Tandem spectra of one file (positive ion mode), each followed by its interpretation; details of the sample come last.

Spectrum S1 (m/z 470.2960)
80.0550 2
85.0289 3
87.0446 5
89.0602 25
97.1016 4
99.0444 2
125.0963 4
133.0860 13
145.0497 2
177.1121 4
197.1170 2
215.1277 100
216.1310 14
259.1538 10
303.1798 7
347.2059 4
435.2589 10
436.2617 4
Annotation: Likely formula C21H40O10 ([M+NH4]+, ion C21H44NO10+). RT = 3.4 min.
Peaks:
87.0446: C4H7O2+
89.0602: C4H9O2+
125.0963: C8H13O+
215.1277: C11H19O4+
435.2589: C21H39O9+
Chance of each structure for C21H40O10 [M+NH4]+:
O=C(O)CCCCCCCC(=O)OCCOCCOCCOCCOCCOCCO (in silico), p=19%
not listed, p=81%

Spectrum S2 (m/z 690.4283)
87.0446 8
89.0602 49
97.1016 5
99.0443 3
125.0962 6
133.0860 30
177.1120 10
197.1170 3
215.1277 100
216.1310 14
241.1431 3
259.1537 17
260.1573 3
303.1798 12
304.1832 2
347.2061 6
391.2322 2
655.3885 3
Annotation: Likely formula C31H60O15 ([M+NH4]+, ion C31H64NO15+). RT = 3.6 min.
Peaks:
87.0446: C4H7O2+
89.0602: C4H9O2+
97.1016: C7H13+
125.0962: C8H13O+
215.1277: C11H19O4+
259.1537: C13H23O5+
303.1798: C15H27O6+
347.2061: C17H31O7+
Chance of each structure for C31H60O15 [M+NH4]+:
O=C(O)CCCCCCCC(=O)OCCOCCOCCOCCOCCOCCOCCOCCOCCOCCOCCO (in silico), p=20%
not listed, p=80%

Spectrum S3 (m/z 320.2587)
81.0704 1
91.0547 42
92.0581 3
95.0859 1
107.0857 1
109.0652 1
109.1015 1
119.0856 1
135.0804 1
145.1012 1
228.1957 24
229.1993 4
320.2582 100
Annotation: Likely formula C20H34NO2 ([M]+, ion C20H34NO2+). RT = 3.6 min.
Peaks:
91.0547: C7H7+
228.1957: C13H26NO2+
320.2582: precursor
Chance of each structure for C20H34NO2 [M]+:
C[N+](C)(CCCCCCCCCCC(=O)O)Cc1ccccc1 (in silico), p=21%
not listed, p=79%

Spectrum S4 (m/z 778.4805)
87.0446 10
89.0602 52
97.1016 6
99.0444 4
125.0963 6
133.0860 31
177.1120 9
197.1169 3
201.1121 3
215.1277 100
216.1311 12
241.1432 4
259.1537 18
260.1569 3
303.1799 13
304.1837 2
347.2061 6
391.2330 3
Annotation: Likely formula C35H68O17 ([M+NH4]+, ion C35H72NO17+). RT = 3.6 min.
Peaks:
87.0446: C4H7O2+
89.0602: C4H9O2+
97.1016: C7H13+
125.0963: C8H13O+
215.1277: C11H19O4+
259.1537: C13H23O5+
303.1799: C15H27O6+
347.2061: C17H31O7+
Chance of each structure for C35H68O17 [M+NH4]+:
O=C(O)CCCCCCCC(=O)OCCOCCOCCOCCOCCOCCOCCOCCOCCOCCOCCOCCOCCO (in silico), p=22%
not listed, p=78%

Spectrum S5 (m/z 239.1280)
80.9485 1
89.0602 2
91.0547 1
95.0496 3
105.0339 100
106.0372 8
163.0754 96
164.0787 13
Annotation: Likely formula C13H18O4 ([M+H]+, ion C13H19O4+). RT = 3.7 min.
Peaks:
105.0339: C7H5O+
163.0754: C10H11O2+

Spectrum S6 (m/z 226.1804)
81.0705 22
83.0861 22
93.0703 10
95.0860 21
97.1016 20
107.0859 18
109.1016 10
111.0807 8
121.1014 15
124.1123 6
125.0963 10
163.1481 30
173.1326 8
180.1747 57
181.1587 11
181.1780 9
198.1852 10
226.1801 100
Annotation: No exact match. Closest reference: Brassylic acid, O=C(O)CCCCCCCCCCCC(=O)O ([M+H-H2O]+ 227.1642), shifted by -0.9840 (+HN -O). (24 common, 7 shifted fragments) Ion formula C13H24NO2+. Likely change: O replaced by NH (such as acid to amide). The link is tentative. RT = 3.8 min.
Peaks:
81.0705: C6H9+
83.0861: C6H11+
93.0703: C7H9+
95.0860: C7H11+
97.1016: C7H13+
107.0859: C8H11+
109.1016: C8H13+
111.0807: C7H11O+
121.1014: C9H13+
124.1123: C8H14N+
125.0963: C8H13O+
163.1481: C12H19+
173.1326: C13H17+
180.1747: C12H22N+
181.1587: C12H21O+
226.1801: precursor

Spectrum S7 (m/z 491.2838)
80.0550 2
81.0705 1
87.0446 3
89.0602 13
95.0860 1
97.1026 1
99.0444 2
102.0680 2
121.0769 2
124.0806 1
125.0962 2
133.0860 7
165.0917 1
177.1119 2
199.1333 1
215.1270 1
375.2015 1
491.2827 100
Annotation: Likely formula C22H44O10 ([M+Na]+, ion C22H44NaO10+). Another ion of the same compound would help confirm this. RT = 3.9 min.
Peaks:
81.0705: C6H9+
87.0446: C4H7O2+
89.0602: C4H9O2+
95.0860: C7H11+
99.0444: C5H7O2+
125.0962: C8H13O+
165.0917: C10H13O2+
199.1333: C11H19O3+
375.2015: C16H32NaO8+
491.2827: precursor

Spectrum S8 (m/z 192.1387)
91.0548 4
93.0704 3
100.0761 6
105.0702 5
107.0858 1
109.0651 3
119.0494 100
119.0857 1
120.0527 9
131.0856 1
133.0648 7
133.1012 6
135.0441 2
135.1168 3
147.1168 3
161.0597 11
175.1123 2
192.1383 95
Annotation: Composition C12H18NO+; not identified further. RT = 3.9 min.
Peaks:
100.0761: C5H10NO+
105.0702: C8H9+
119.0494: C8H7O+
133.0648: C9H9O+
192.1383: precursor

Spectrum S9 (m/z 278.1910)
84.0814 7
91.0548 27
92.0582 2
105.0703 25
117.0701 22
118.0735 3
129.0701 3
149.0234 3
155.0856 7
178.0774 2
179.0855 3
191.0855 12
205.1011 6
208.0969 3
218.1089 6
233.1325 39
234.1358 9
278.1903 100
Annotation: Composition C20H24N+; not identified further. RT = 3.9 min.
Peaks:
84.0814: C5H10N+
91.0548: C7H7+
105.0703: C8H9+
117.0701: C9H9+
129.0701: C10H9+
155.0856: C12H11+
179.0855: C14H11+
191.0855: C15H11+
205.1011: C16H13+
218.1089: C17H14+•
233.1325: C18H17+
278.1903: precursor

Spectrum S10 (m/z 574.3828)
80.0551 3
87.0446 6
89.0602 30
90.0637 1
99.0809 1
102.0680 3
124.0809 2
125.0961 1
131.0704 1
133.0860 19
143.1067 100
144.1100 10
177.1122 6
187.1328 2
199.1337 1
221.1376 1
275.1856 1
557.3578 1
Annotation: Level 3: related to the [M+NH4]+ ion of undecaethylene glycol, OCCOCCOCCOCCOCCOCCOCCOCCOCCOCCOCCO, with +C4H6 (+54.0470 Da). 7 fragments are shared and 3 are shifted. Likely C26H52O12, observed as [M+NH4]+. The scaffold is a hypothesis. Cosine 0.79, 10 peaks. RT = 4.0 min.
Peaks:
87.0446: C4H7O2+
89.0602: C4H9O2+
131.0704: C6H11O3+
143.1067: C8H15O2+
187.1328: C10H19O3+
221.1376: C10H21O5+
275.1856: C14H27O5+
557.3578: C26H53O12+

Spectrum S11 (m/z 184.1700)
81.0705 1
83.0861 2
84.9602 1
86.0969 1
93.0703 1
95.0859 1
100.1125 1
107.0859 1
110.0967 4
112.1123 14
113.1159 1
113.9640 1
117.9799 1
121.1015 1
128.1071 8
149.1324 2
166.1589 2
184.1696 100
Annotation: Likely formula C11H21NO ([M+H]+, ion C11H22NO+). RT = 4.0 min.
Peaks:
81.0705: C6H9+
83.0861: C6H11+
86.0969: C5H12N+
93.0703: C7H9+
95.0859: C7H11+
100.1125: C6H14N+
107.0859: C8H11+
110.0967: C7H12N+
112.1123: C7H14N+
121.1015: C9H13+
128.1071: C7H14NO+
149.1324: C11H17+
166.1589: C11H20N+
184.1696: precursor

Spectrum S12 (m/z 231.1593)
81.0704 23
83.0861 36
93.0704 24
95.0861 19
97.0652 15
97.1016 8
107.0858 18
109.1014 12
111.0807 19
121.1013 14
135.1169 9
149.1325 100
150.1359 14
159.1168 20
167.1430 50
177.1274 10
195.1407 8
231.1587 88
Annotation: Level 2: Dodecanedioic acid | C12H22O4 | [M+H]+ | O=C(O)CCCCCCCCCCC(=O)O Shorthand FA 12:1;O2. Branching and double-bond position are not determined by this spectrum. RT = 4.0 min.
Peaks:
81.0704: C6H9+
83.0861: C6H11+
93.0704: C7H9+
95.0861: C7H11+
97.0652: C6H9O+
97.1016: C7H13+
107.0858: C8H11+
109.1014: C8H13+
111.0807: C7H11O+
121.1013: C9H13+
135.1169: C10H15+
149.1325: C11H17+
159.1168: C12H15+
167.1430: C11H19O+
177.1274: C12H17O+
231.1587: precursor

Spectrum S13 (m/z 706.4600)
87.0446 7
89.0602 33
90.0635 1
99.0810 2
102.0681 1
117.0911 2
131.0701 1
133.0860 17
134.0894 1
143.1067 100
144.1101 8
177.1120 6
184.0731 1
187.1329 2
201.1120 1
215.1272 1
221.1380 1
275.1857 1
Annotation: Likely formula C32H64O15 ([M+NH4]+, ion C32H68NO15+). RT = 4.0 min.
Peaks:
87.0446: C4H7O2+
89.0602: C4H9O2+
143.1067: C8H15O2+
Chance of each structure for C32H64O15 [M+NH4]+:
CCCCCC(=O)OCCOCCOCCOCCOCCOCCOCCOCCOCCOCCOCCOCCOCCO (in silico), p=18%
not listed, p=82%

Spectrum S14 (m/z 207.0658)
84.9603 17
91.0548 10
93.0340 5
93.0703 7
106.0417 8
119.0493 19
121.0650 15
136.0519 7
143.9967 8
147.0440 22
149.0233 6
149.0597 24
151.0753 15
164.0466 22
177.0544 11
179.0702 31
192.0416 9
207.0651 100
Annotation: Likely formula C11H10O4 ([M+H]+, ion C11H11O4+). RT = 4.0 min.
Peaks:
91.0548: C7H7+
93.0340: C6H5O+
93.0703: C7H9+
106.0417: C7H6O+•
119.0493: C8H7O+
121.0650: C8H9O+
136.0519: C8H8O2+•
147.0440: C9H7O2+
149.0233: C8H5O3+
149.0597: C9H9O2+
151.0753: C9H11O2+
164.0466: C9H8O3+•
177.0544: C10H9O3+
179.0702: C10H11O3+
192.0416: C10H8O4+•
207.0651: precursor

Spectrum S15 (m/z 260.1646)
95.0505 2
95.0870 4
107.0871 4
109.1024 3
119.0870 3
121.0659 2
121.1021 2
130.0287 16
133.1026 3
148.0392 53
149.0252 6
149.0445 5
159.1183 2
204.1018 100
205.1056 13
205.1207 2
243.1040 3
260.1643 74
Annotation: Likely formula C16H21NO2 ([M+H]+, ion C16H22NO2+). RT = 4.0 min.
Peaks:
148.0392: C8H6NO2+
204.1018: C12H14NO2+
260.1643: precursor
Chance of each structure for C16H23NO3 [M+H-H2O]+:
2-(dibutylcarbamoyl)benzoic acid, CCCCN(CCCC)C(=O)c1ccccc1C(=O)O, p=16%
not listed, p=84%

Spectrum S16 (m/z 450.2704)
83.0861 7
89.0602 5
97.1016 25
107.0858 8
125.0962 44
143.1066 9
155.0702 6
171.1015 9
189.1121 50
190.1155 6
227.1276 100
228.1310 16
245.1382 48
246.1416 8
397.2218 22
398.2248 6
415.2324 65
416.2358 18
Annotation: Tentative composition C21H40NO9+. RT = 4.1 min.
Peaks:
83.0861: C6H11+
89.0602: C4H9O2+
97.1016: C7H13+
107.0858: C8H11+
125.0962: C8H13O+
143.1066: C8H15O2+
155.0702: C8H11O3+
171.1015: C9H15O3+
189.1121: C9H17O4+
227.1276: C12H19O4+
245.1382: C12H21O5+
397.2218: C21H33O7+
415.2324: C21H35O8+

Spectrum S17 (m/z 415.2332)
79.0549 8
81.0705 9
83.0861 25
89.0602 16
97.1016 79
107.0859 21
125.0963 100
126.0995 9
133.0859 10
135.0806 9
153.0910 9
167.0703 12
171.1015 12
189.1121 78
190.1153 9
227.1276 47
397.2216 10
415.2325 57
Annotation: Composition C21H35O8+; not identified further. RT = 4.1 min.
Peaks:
79.0549: C6H7+
81.0705: C6H9+
83.0861: C6H11+
89.0602: C4H9O2+
97.1016: C7H13+
107.0859: C8H11+
125.0963: C8H13O+
135.0806: C9H11O+
153.0910: C9H13O2+
167.0703: C9H11O3+
171.1015: C9H15O3+
189.1121: C9H17O4+
227.1276: C12H19O4+
397.2216: C21H33O7+
415.2325: precursor

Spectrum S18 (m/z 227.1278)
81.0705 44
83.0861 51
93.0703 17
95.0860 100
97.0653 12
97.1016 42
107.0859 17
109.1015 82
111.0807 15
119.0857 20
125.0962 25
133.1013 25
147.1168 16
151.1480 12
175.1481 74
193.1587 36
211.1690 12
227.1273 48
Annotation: Composition C12H19O4+; not identified further. May be an in-source fragment. RT = 4.1 min.
Peaks:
81.0705: C6H9+
83.0861: C6H11+
93.0703: C7H9+
95.0860: C7H11+
97.0653: C6H9O+
97.1016: C7H13+
107.0859: C8H11+
109.1015: C8H13+
111.0807: C7H11O+
119.0857: C9H11+
125.0962: C8H13O+
147.1168: C11H15+
227.1273: precursor

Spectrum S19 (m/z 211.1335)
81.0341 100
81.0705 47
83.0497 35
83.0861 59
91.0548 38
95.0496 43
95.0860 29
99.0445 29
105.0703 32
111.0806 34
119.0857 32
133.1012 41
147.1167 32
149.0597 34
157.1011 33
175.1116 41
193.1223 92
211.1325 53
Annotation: Composition C12H19O3+; not identified further. RT = 4.1 min.
Peaks:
81.0341: C5H5O+
81.0705: C6H9+
83.0497: C5H7O+
83.0861: C6H11+
91.0548: C7H7+
95.0496: C6H7O+
95.0860: C7H11+
99.0445: C5H7O2+
105.0703: C8H9+
111.0806: C7H11O+
119.0857: C9H11+
147.1167: C11H15+
149.0597: C9H9O2+
157.1011: C12H13+
175.1116: C12H15O+
193.1223: C12H17O2+
211.1325: precursor

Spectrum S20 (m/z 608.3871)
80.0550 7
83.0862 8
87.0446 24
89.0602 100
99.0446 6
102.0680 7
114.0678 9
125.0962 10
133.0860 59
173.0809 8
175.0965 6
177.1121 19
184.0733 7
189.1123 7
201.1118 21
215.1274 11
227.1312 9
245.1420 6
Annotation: C26H54O14, seen as [M+NH4]+; assigned to HO-PEG13-OH, OCCOCCOCCOCCOCCOCCOCCOCCOCCOCCOCCOCCOCCO. RT = 4.1 min.
Peaks:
83.0862: C6H11+
87.0446: C4H7O2+
89.0602: C4H9O2+
99.0446: C5H7O2+
125.0962: C8H13O+
173.0809: C8H13O4+
175.0965: C8H15O4+
189.1123: C9H17O4+
201.1118: C10H17O4+
215.1274: C11H19O4+
Chance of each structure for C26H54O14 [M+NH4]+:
HO-PEG13-OH, OCCOCCOCCOCCOCCOCCOCCOCCOCCOCCOCCOCCOCCO, p=94%
not listed, p=6%

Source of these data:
Sample origin: Homo sapiens
Instrument: Q Exactive
Preparation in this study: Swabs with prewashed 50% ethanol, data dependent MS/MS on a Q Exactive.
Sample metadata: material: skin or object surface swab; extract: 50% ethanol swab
Study: MS Group 4 Person 4.1 through 4.4
MassIVE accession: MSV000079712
